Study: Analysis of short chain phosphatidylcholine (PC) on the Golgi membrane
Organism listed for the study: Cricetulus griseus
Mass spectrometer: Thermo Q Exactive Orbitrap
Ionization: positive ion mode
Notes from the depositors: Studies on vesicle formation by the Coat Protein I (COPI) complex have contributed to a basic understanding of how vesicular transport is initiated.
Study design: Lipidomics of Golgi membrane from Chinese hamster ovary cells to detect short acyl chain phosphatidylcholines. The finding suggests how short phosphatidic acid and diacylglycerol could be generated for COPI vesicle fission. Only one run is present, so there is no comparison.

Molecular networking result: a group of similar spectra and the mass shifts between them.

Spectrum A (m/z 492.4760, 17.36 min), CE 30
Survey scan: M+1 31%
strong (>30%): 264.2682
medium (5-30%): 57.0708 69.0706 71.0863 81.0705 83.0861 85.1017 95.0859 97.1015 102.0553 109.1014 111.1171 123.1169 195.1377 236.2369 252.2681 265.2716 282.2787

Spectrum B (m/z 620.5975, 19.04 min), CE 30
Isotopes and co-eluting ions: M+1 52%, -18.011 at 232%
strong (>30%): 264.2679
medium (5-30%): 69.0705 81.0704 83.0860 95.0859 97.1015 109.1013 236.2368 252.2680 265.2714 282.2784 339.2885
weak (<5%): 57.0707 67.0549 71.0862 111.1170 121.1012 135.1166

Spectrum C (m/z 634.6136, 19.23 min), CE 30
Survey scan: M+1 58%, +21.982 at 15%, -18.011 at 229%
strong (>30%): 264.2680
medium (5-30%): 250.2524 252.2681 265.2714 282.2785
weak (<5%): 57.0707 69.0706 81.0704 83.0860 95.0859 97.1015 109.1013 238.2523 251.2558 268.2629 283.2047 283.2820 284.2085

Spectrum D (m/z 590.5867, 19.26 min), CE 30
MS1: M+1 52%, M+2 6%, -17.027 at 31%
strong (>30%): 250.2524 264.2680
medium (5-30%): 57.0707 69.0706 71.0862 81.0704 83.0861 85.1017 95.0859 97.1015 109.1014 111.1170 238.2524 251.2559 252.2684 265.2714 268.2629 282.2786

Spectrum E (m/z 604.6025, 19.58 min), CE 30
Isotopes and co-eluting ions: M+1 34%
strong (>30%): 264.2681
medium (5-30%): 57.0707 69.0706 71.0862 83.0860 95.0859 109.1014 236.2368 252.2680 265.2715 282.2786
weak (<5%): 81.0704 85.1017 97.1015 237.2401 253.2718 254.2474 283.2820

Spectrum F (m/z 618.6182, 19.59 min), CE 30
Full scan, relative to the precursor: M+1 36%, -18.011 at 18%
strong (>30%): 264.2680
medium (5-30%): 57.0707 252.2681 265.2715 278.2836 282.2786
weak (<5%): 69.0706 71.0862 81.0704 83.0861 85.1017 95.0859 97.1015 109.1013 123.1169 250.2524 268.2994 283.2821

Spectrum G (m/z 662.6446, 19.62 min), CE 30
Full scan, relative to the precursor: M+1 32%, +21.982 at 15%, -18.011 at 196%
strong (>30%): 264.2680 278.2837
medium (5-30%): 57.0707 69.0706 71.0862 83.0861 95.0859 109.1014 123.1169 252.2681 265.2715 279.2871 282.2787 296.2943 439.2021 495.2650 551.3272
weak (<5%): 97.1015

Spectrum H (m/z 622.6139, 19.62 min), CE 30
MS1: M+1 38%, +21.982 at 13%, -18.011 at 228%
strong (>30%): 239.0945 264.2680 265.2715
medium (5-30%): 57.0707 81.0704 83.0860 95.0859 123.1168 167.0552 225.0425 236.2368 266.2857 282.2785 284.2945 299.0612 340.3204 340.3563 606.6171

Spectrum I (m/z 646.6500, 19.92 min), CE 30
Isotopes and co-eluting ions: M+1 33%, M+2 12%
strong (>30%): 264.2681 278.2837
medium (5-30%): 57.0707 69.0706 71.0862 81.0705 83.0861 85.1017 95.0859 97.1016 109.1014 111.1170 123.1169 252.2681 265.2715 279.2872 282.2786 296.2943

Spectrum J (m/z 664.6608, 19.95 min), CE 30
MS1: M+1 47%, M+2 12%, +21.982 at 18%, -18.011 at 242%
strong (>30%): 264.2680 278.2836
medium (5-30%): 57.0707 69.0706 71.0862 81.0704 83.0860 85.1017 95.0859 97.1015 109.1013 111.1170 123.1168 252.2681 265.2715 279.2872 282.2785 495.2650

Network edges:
E to I: +42.0475, +C3H6
I to J: +18.0108, +H2O
F to I: +28.0318, +C2H4
I to G: +15.9946, +O
E to B: +15.9950, +O
A to E: +112.1265, +C8H16
E to H: +18.0114, +H2O
F to C: +15.9954, +O
D to F: +28.0315, +C2H4

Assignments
I: ceramide; Cer 43:1;O2; C43H85NO3; [M+H-H2O]+.
E: Lipid: Cer 18:1;O2/22:0 (C40H79NO3, [M+H-H2O]+). Double-bond positions are not determined.
J: [M+H]+ of Cer 43:1;O2, C43H85NO3 (rule-based lipid annotation).
F: [M+H-H2O]+ of Cer 18:1;O2/23:0, C41H81NO3 (rule-based lipid annotation).
G: [M+H]+ of Cer 43:2;O2, C43H83NO3 (rule-based lipid annotation).
B: Cer 18:1;O2/22:1, C40H77NO3, [M+H]+; ceramide by its class-specific fragments.
A: Level 3: Cer 18:1;O2/14:0 | C32H63NO3 | [M+H-H2O]+.
H: Lipid: Cer 18:1;O2/22:0 (C40H79NO3, [M+H]+).
C: Head-group and chain ions give ceramide: Cer 18:1;O2/23:1, C41H79NO3, [M+H]+.
D: [M+H-H2O]+ of Cer 39:1;O2, C39H77NO3 (rule-based lipid annotation).
